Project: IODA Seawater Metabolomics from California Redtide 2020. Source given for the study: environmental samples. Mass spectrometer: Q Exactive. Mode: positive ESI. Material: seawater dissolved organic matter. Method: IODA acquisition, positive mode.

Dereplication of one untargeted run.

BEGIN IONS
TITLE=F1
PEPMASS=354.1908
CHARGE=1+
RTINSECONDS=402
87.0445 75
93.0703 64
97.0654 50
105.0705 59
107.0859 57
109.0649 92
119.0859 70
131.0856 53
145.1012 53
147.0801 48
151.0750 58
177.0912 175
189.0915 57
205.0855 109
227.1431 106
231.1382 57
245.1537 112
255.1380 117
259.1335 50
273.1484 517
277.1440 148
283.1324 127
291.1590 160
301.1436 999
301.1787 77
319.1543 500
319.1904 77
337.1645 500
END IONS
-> Likely formula C18H24O6 ([M+NH4]+, ion C18H28NO6+).
Annotated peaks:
- m/z 87.0445 C4H7O2+
- m/z 93.0703 C7H9+
- m/z 97.0654 C6H9O+
- m/z 105.0705 C8H9+
- m/z 107.0859 C8H11+
- m/z 109.0649 C7H9O+
- m/z 119.0859 C9H11+
- m/z 147.0801 C10H11O+
- m/z 151.0750 C9H11O2+
- m/z 177.0912 C11H13O2+
- m/z 189.0915 C12H13O2+
- m/z 205.0855 C12H13O3+
- m/z 227.1431 C16H19O+
- m/z 231.1382 C15H19O2+
- m/z 245.1537 C16H21O2+
- m/z 255.1380 C17H19O2+
- m/z 259.1335 C16H19O3+
- m/z 273.1484 C17H21O3+
- m/z 277.1440 C16H21O4+
- m/z 283.1324 C18H19O3+
- m/z 291.1590 C17H23O4+
- m/z 301.1436 C18H21O4+
- m/z 319.1543 C18H23O5+
- m/z 337.1645 C18H25O6+

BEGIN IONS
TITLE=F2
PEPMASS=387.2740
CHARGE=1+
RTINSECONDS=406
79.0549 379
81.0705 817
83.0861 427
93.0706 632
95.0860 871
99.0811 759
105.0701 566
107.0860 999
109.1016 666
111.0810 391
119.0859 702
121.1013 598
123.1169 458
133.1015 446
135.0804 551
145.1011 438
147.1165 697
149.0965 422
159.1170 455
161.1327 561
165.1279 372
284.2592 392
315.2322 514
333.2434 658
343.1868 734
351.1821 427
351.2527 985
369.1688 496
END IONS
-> Likely formula C21H38O6 ([M+H]+, ion C21H39O6+).
Annotated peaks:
- m/z 79.0549 C6H7+
- m/z 81.0705 C6H9+
- m/z 83.0861 C6H11+
- m/z 93.0706 C7H9+
- m/z 95.0860 C7H11+
- m/z 99.0811 C6H11O+
- m/z 105.0701 C8H9+
- m/z 107.0860 C8H11+
- m/z 109.1016 C8H13+
- m/z 111.0810 C7H11O+
- m/z 119.0859 C9H11+
- m/z 123.1169 C9H15+
- m/z 147.1165 C11H15+
- m/z 149.0965 C10H13O+
- m/z 159.1170 C12H15+
- m/z 161.1327 C12H17+
- m/z 165.1279 C11H17O+
- m/z 315.2322 C21H31O2+
- m/z 333.2434 C21H33O3+
- m/z 351.2527 C21H35O4+

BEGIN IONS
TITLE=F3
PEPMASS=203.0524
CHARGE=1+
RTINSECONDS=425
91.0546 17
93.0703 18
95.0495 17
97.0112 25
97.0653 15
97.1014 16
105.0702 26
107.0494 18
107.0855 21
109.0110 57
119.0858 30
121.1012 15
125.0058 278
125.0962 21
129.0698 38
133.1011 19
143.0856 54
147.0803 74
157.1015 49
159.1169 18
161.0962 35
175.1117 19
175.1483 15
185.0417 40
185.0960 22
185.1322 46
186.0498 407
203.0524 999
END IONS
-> Composition C12H11OS+; not identified further.
Annotated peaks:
- m/z 91.0546 C7H7+
- m/z 95.0495 C6H7O+
- m/z 97.0112 C5H5S+
- m/z 105.0702 C8H9+
- m/z 107.0494 C7H7O+
- m/z 109.0110 C6H5S+
- m/z 125.0058 C6H5OS+
- m/z 129.0698 C10H9+
- m/z 143.0856 C11H11+
- m/z 185.0417 C12H9S+
- m/z 186.0498 C12H10S+•
- m/z 203.0524 C12H11OS+ precursor

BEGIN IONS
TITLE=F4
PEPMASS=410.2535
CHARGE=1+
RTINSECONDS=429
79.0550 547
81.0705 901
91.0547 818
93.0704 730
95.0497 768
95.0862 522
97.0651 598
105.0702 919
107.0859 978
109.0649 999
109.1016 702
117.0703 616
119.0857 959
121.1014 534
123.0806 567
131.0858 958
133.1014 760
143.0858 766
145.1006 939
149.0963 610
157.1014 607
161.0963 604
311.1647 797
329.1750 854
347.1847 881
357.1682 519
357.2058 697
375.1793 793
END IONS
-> Likely formula C22H32O6 ([M+NH4]+, ion C22H36NO6+).
Candidates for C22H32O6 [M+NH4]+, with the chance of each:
- 11-Hydroperoxy-H4-neuroprostane, CCC=CCC=CCC=CCC(C=CC1C2CC(OO2)C1CCC(=O)O)OO (15%)
- CCOC1OC(O)C23CCC(C)C(C)(CCC4=CC(=O)OC4)C2CCC2OC213 (13%)
- something else (72%)
Annotated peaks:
- m/z 79.0550 C6H7+
- m/z 81.0705 C6H9+
- m/z 91.0547 C7H7+
- m/z 93.0704 C7H9+
- m/z 95.0497 C6H7O+
- m/z 95.0862 C7H11+
- m/z 97.0651 C6H9O+
- m/z 105.0702 C8H9+
- m/z 107.0859 C8H11+
- m/z 109.0649 C7H9O+
- m/z 109.1016 C8H13+
- m/z 117.0703 C9H9+
- m/z 119.0857 C9H11+
- m/z 143.0858 C11H11+
- m/z 149.0963 C10H13O+
- m/z 157.1014 C12H13+
- m/z 161.0963 C11H13O+
- m/z 311.1647 C20H23O3+
- m/z 329.1750 C20H25O4+
- m/z 347.1847 C20H27O5+
- m/z 357.2058 C22H29O4+

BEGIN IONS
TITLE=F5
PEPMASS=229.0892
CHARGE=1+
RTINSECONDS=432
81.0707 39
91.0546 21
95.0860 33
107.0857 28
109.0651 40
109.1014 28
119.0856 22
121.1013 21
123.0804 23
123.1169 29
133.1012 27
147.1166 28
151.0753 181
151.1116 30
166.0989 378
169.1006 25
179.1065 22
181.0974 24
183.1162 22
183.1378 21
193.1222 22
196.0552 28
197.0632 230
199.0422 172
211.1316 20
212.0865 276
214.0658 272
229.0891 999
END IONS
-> Composition C11H17O3S+; not identified further. Likely class: Benzene and substituted derivatives.
Annotated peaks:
- m/z 81.0707 C6H9+
- m/z 91.0546 C7H7+
- m/z 95.0860 C7H11+
- m/z 107.0857 C8H11+
- m/z 109.0651 C7H9O+
- m/z 109.1014 C8H13+
- m/z 119.0856 C9H11+
- m/z 123.1169 C9H15+
- m/z 147.1166 C11H15+
- m/z 151.0753 C9H11O2+
- m/z 151.1116 C10H15O+
- m/z 166.0989 C10H14O2+•
- m/z 179.1065 C11H15O2+
- m/z 197.0632 C10H13O2S+
- m/z 199.0422 C9H11O3S+
- m/z 212.0865 C11H16O2S+•
- m/z 214.0658 C10H14O3S+•
- m/z 229.0891 C11H17O3S+ precursor

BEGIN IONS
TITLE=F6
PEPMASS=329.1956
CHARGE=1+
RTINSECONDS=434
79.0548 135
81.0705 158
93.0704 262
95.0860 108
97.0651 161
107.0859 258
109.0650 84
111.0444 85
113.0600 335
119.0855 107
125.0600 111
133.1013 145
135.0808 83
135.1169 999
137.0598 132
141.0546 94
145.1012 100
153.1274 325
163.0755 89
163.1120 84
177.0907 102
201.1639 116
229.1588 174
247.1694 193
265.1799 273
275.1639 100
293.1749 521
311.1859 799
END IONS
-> Composition C17H29O6+; not identified further.
Annotated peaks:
- m/z 79.0548 C6H7+
- m/z 81.0705 C6H9+
- m/z 93.0704 C7H9+
- m/z 95.0860 C7H11+
- m/z 97.0651 C6H9O+
- m/z 107.0859 C8H11+
- m/z 109.0650 C7H9O+
- m/z 111.0444 C6H7O2+
- m/z 113.0600 C6H9O2+
- m/z 119.0855 C9H11+
- m/z 125.0600 C7H9O2+
- m/z 135.1169 C10H15+
- m/z 137.0598 C8H9O2+
- m/z 141.0546 C7H9O3+
- m/z 153.1274 C10H17O+
- m/z 163.0755 C10H11O2+
- m/z 163.1120 C11H15O+
- m/z 177.0907 C11H13O2+
- m/z 201.1639 C15H21+
- m/z 229.1588 C16H21O+
- m/z 247.1694 C16H23O2+
- m/z 265.1799 C16H25O3+
- m/z 275.1639 C17H23O3+
- m/z 293.1749 C17H25O4+
- m/z 311.1859 C17H27O5+

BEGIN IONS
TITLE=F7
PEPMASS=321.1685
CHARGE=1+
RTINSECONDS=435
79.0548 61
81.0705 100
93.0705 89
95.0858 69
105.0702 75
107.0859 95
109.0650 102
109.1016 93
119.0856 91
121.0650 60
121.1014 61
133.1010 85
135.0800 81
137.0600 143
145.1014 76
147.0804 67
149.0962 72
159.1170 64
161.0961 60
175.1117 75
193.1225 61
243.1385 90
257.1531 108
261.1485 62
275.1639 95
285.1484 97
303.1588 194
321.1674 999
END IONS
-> Level 3: related to the [M+H-H2O]+ ion of artemisinin, CC1CCC2C(C)C(=O)OC3OC4(C)CCC1C32OO4, with +C3H4O (+56.0262 Da). That gives C18H25O5+. Treat the relationship as a lead only.
Annotated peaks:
- m/z 79.0548 C6H7+
- m/z 81.0705 C6H9+
- m/z 93.0705 C7H9+
- m/z 95.0858 C7H11+
- m/z 105.0702 C8H9+
- m/z 107.0859 C8H11+
- m/z 109.0650 C7H9O+
- m/z 119.0856 C9H11+
- m/z 121.0650 C8H9O+
- m/z 147.0804 C10H11O+
- m/z 149.0962 C10H13O+
- m/z 159.1170 C12H15+
- m/z 161.0961 C11H13O+
- m/z 175.1117 C12H15O+
- m/z 243.1385 C16H19O2+
- m/z 257.1531 C17H21O2+
- m/z 261.1485 C16H21O3+
- m/z 275.1639 C17H23O3+
- m/z 285.1484 C18H21O3+
- m/z 303.1588 C18H23O4+
- m/z 321.1674 C18H25O5+ precursor

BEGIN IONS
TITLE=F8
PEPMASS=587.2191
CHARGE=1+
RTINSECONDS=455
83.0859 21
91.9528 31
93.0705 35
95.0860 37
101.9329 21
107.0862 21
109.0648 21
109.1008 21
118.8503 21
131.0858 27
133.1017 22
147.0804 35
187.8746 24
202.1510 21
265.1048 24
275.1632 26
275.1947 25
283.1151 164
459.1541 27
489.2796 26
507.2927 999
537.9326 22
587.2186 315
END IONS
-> Unknown.

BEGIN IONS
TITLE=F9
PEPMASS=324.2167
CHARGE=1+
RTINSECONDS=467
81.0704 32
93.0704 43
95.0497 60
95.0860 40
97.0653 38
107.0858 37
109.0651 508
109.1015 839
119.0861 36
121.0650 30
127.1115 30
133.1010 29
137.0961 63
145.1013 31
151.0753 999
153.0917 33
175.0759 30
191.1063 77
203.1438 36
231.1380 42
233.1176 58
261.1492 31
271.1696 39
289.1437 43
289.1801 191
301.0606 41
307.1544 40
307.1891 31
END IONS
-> Composition C18H30NO4+; not identified further.
Annotated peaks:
- m/z 93.0704 C7H9+
- m/z 95.0497 C6H7O+
- m/z 109.0651 C7H9O+
- m/z 109.1015 C8H13+
- m/z 137.0961 C9H13O+
- m/z 151.0753 C9H11O2+
- m/z 191.1063 C12H15O2+
- m/z 231.1380 C15H19O2+
- m/z 289.1801 C18H25O3+

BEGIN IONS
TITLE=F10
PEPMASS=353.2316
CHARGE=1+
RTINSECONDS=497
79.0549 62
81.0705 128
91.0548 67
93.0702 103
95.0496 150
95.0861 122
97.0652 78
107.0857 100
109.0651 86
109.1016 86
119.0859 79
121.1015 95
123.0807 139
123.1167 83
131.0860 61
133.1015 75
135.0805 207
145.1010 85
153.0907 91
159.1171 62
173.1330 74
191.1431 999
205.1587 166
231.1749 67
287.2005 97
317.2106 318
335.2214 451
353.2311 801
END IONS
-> Composition C20H33O5+; not identified further.
Annotated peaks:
- m/z 79.0549 C6H7+
- m/z 81.0705 C6H9+
- m/z 91.0548 C7H7+
- m/z 93.0702 C7H9+
- m/z 95.0496 C6H7O+
- m/z 95.0861 C7H11+
- m/z 97.0652 C6H9O+
- m/z 107.0857 C8H11+
- m/z 109.0651 C7H9O+
- m/z 109.1016 C8H13+
- m/z 119.0859 C9H11+
- m/z 123.1167 C9H15+
- m/z 153.0907 C9H13O2+
- m/z 159.1171 C12H15+
- m/z 173.1330 C13H17+
- m/z 191.1431 C13H19O+
- m/z 205.1587 C14H21O+
- m/z 231.1749 C16H23O+
- m/z 287.2005 C19H27O2+
- m/z 317.2106 C20H29O3+
- m/z 335.2214 C20H31O4+
- m/z 353.2311 C20H33O5+ precursor

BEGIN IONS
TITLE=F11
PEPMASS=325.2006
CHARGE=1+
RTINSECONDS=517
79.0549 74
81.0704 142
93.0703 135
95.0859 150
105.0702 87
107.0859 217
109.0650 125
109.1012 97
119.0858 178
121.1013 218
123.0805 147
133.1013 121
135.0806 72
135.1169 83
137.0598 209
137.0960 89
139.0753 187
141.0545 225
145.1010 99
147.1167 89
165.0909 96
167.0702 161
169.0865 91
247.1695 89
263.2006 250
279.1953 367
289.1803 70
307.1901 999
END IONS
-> Composition C18H29O5+; not identified further.
Annotated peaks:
- m/z 79.0549 C6H7+
- m/z 81.0704 C6H9+
- m/z 93.0703 C7H9+
- m/z 95.0859 C7H11+
- m/z 105.0702 C8H9+
- m/z 107.0859 C8H11+
- m/z 109.0650 C7H9O+
- m/z 109.1012 C8H13+
- m/z 119.0858 C9H11+
- m/z 135.1169 C10H15+
- m/z 137.0598 C8H9O2+
- m/z 137.0960 C9H13O+
- m/z 139.0753 C8H11O2+
- m/z 141.0545 C7H9O3+
- m/z 147.1167 C11H15+
- m/z 165.0909 C10H13O2+
- m/z 167.0702 C9H11O3+
- m/z 169.0865 C9H13O3+
- m/z 247.1695 C16H23O2+
- m/z 263.2006 C17H27O2+
- m/z 279.1953 C17H27O3+
- m/z 289.1803 C18H25O3+
- m/z 307.1901 C18H27O4+

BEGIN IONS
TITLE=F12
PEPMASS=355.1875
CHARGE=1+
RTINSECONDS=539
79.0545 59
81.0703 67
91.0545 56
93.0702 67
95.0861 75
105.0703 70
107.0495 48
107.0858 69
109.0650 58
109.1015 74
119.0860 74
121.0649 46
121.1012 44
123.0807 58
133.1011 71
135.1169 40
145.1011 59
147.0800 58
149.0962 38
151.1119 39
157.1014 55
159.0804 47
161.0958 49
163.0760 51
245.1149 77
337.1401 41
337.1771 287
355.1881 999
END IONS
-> Likely formula C20H28O4 ([M+Na]+, ion C20H28NaO4+).
Annotated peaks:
- m/z 79.0545 C6H7+
- m/z 81.0703 C6H9+
- m/z 91.0545 C7H7+
- m/z 93.0702 C7H9+
- m/z 95.0861 C7H11+
- m/z 105.0703 C8H9+
- m/z 107.0495 C7H7O+
- m/z 107.0858 C8H11+
- m/z 109.0650 C7H9O+
- m/z 109.1015 C8H13+
- m/z 119.0860 C9H11+
- m/z 121.0649 C8H9O+
- m/z 135.1169 C10H15+
- m/z 147.0800 C10H11O+
- m/z 149.0962 C10H13O+
- m/z 151.1119 C10H15O+
- m/z 157.1014 C12H13+
- m/z 159.0804 C11H11O+
- m/z 161.0958 C11H13O+
- m/z 163.0760 C10H11O2+
- m/z 245.1149 C13H18NaO3+
- m/z 337.1771 C20H26NaO3+
- m/z 355.1881 C20H28NaO4+ precursor

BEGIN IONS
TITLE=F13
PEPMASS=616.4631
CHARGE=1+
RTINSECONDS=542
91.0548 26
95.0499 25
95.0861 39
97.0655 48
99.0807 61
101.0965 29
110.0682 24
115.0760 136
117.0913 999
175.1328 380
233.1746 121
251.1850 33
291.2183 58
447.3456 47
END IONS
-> [M+NH4]+ of C30H62O11: PPG (10), CC(O)COC(C)COC(C)COC(C)COC(C)COC(C)COC(C)COC(C)COC(C)COC(C)CO, or an isomer much like it. Likely class: Organooxygen compounds.
Candidates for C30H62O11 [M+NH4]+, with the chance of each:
- PPG (10), CC(O)COC(C)COC(C)COC(C)COC(C)COC(C)COC(C)COC(C)COC(C)COC(C)CO (48%)
- CC(O)COC(C)COC(C)COC(C)COC(C)COCC(C)OCC(C)OCC(C)OCC(C)OCC(C)O (10%)
- something else (42%)
Annotated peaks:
- m/z 97.0655 C6H9O+
- m/z 99.0807 C6H11O+
- m/z 115.0760 C6H11O2+
- m/z 117.0913 C6H13O2+
- m/z 175.1328 C9H19O3+
- m/z 233.1746 C12H25O4+

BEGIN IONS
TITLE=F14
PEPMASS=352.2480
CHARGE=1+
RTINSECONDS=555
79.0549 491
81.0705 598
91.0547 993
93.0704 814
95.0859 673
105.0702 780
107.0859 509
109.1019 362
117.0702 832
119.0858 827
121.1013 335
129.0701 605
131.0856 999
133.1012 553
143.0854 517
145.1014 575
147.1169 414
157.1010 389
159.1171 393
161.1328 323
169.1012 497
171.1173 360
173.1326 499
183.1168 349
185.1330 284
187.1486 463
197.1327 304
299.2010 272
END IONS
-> Likely formula C20H30O4 ([M+NH4]+, ion C20H34NO4+).
Annotated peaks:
- m/z 79.0549 C6H7+
- m/z 81.0705 C6H9+
- m/z 91.0547 C7H7+
- m/z 93.0704 C7H9+
- m/z 95.0859 C7H11+
- m/z 105.0702 C8H9+
- m/z 107.0859 C8H11+
- m/z 109.1019 C8H13+
- m/z 117.0702 C9H9+
- m/z 119.0858 C9H11+
- m/z 129.0701 C10H9+
- m/z 143.0854 C11H11+
- m/z 147.1169 C11H15+
- m/z 157.1010 C12H13+
- m/z 159.1171 C12H15+
- m/z 161.1328 C12H17+
- m/z 169.1012 C13H13+
- m/z 171.1173 C13H15+
- m/z 173.1326 C13H17+
- m/z 183.1168 C14H15+
- m/z 185.1330 C14H17+
- m/z 187.1486 C14H19+
- m/z 299.2010 C20H27O2+

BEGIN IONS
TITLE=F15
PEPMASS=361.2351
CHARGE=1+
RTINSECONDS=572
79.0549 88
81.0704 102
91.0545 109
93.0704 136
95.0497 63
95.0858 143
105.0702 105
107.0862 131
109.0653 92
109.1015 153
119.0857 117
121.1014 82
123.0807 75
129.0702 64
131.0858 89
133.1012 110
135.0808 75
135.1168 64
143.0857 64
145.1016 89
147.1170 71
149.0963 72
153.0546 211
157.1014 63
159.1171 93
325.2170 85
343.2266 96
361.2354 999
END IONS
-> Formula C20H34O4 ([M+Na]+), rings plus double bonds: 4. No structure assigned.
Annotated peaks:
- m/z 79.0549 C6H7+
- m/z 81.0704 C6H9+
- m/z 91.0545 C7H7+
- m/z 93.0704 C7H9+
- m/z 95.0497 C6H7O+
- m/z 95.0858 C7H11+
- m/z 105.0702 C8H9+
- m/z 107.0862 C8H11+
- m/z 109.0653 C7H9O+
- m/z 109.1015 C8H13+
- m/z 119.0857 C9H11+
- m/z 129.0702 C10H9+
- m/z 135.1168 C10H15+
- m/z 143.0857 C11H11+
- m/z 147.1170 C11H15+
- m/z 149.0963 C10H13O+
- m/z 153.0546 C8H9O3+
- m/z 157.1014 C12H13+
- m/z 159.1171 C12H15+
- m/z 361.2354 C20H34NaO4+ precursor

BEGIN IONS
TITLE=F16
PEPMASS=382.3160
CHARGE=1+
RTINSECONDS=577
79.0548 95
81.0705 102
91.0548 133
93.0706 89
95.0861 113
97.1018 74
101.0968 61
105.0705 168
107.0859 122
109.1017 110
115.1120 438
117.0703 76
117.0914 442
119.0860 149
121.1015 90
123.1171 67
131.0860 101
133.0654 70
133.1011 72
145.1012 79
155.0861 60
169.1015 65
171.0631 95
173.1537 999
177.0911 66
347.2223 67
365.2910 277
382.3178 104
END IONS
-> Likely formula C19H40O6 ([M+NH4]+, ion C19H44NO6+). Likely class: Organooxygen compounds.
Candidates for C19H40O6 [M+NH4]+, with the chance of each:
- 5,8,11,14-tetramethyl-4,7,10,13,16-pentaoxaicosan-2-ol, CCCCOCC(C)OCC(C)OCC(C)OCC(C)OCC(C)O (7%)
- CCCCOC(C)COC(C)COC(C)COC(C)COC(C)CO (4%)
- something else (89%)
Annotated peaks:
- m/z 79.0548 C6H7+
- m/z 81.0705 C6H9+
- m/z 91.0548 C7H7+
- m/z 93.0706 C7H9+
- m/z 95.0861 C7H11+
- m/z 97.1018 C7H13+
- m/z 101.0968 C6H13O+
- m/z 105.0705 C8H9+
- m/z 107.0859 C8H11+
- m/z 109.1017 C8H13+
- m/z 115.1120 C7H15O+
- m/z 117.0703 C9H9+
- m/z 117.0914 C6H13O2+
- m/z 119.0860 C9H11+
- m/z 123.1171 C9H15+
- m/z 133.0654 C9H9O+
- m/z 173.1537 C10H21O2+
- m/z 365.2910 C19H41O6+
- m/z 382.3178 C19H44NO6+ precursor

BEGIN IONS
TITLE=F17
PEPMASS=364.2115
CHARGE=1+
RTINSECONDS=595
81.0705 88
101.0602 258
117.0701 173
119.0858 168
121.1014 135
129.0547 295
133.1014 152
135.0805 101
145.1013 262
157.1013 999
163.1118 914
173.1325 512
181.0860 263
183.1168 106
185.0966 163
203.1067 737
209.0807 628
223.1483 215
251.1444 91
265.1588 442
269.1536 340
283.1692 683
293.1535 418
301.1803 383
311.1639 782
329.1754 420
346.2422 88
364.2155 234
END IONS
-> Composition C20H30NO5+; not identified further.
Annotated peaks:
- m/z 81.0705 C6H9+
- m/z 101.0602 C5H9O2+
- m/z 117.0701 C9H9+
- m/z 119.0858 C9H11+
- m/z 129.0547 C6H9O3+
- m/z 157.1013 C12H13+
- m/z 163.1118 C11H15O+
- m/z 173.1325 C13H17+
- m/z 181.0860 C10H13O3+
- m/z 183.1168 C14H15+
- m/z 185.0966 C13H13O+
- m/z 203.1067 C13H15O2+
- m/z 209.0807 C11H13O4+
- m/z 223.1483 C17H19+
- m/z 265.1588 C19H21O+
- m/z 269.1536 C18H21O2+
- m/z 283.1692 C19H23O2+
- m/z 293.1535 C20H21O2+
- m/z 301.1803 C19H25O3+
- m/z 311.1639 C20H23O3+
- m/z 329.1754 C20H25O4+
- m/z 364.2155 C20H30NO5+ precursor

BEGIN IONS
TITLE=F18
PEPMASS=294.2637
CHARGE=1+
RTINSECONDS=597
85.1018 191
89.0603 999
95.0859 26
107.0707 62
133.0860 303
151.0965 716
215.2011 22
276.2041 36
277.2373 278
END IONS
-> Likely formula C15H32O4 ([M+NH4]+, ion C15H36NO4+). Likely class: Organooxygen compounds.
Candidates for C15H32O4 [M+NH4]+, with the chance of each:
- 2-[2-(2-nonoxyethoxy)ethoxy]ethanol, CCCCCCCCCOCCOCCOCCO (45%)
- 2-[2-[2-(7-methyloctoxy)ethoxy]ethoxy]ethanol, CC(C)CCCCCCOCCOCCOCCO (4%)
- something else (51%)
Annotated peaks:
- m/z 85.1018 C6H13+
- m/z 107.0707 C4H11O3+
- m/z 151.0965 C6H15O4+
- m/z 277.2373 C15H33O4+

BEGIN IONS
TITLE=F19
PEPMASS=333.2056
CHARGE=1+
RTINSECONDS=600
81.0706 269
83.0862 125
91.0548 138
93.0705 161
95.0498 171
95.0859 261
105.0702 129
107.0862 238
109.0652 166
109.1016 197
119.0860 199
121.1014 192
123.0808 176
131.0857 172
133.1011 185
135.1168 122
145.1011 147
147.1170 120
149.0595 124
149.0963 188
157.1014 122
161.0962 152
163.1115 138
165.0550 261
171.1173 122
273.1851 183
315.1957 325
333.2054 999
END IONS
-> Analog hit: FA 18:4+1O | CCC=CCC1C(=O)C=CC1CCCCCCCC(=O)O | [M+H-H2O]+ | delta +58.0055 | +C2H2O2. Ion formula C20H29O4+. The scaffold is a hypothesis.
Annotated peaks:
- m/z 81.0706 C6H9+
- m/z 91.0548 C7H7+
- m/z 93.0705 C7H9+
- m/z 95.0498 C6H7O+
- m/z 95.0859 C7H11+
- m/z 105.0702 C8H9+
- m/z 107.0862 C8H11+
- m/z 109.0652 C7H9O+
- m/z 109.1016 C8H13+
- m/z 119.0860 C9H11+
- m/z 135.1168 C10H15+
- m/z 147.1170 C11H15+
- m/z 149.0595 C9H9O2+
- m/z 149.0963 C10H13O+
- m/z 157.1014 C12H13+
- m/z 161.0962 C11H13O+
- m/z 163.1115 C11H15O+
- m/z 165.0550 C9H9O3+
- m/z 171.1173 C13H15+
- m/z 315.1957 C20H27O3+
- m/z 333.2054 C20H29O4+ precursor

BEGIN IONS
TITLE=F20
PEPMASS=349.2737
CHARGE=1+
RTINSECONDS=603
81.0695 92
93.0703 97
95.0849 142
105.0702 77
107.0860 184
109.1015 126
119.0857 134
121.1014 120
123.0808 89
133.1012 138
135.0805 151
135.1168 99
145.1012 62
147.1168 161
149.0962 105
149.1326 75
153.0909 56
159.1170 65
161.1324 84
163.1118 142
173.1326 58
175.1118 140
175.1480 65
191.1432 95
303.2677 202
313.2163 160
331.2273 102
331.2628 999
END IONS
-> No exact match. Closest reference: a known compound, CC1=C(CCC(C)CC(=O)O)C2(C)CCCC(C)(C)C2C(=O)C1 ([M+H]+ 321.2424), shifted by +28.0313 (+C2H4). Likely C22H36O3, observed as [M+H]+. The formula is firmer than the structure.
Annotated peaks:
- m/z 81.0695 C6H9+
- m/z 93.0703 C7H9+
- m/z 95.0849 C7H11+
- m/z 105.0702 C8H9+
- m/z 107.0860 C8H11+
- m/z 109.1015 C8H13+
- m/z 119.0857 C9H11+
- m/z 135.1168 C10H15+
- m/z 147.1168 C11H15+
- m/z 149.0962 C10H13O+
- m/z 149.1326 C11H17+
- m/z 159.1170 C12H15+
- m/z 161.1324 C12H17+
- m/z 163.1118 C11H15O+
- m/z 173.1326 C13H17+
- m/z 175.1480 C13H19+
- m/z 191.1432 C13H19O+
- m/z 303.2677 C21H35O+
- m/z 331.2628 C22H35O2+
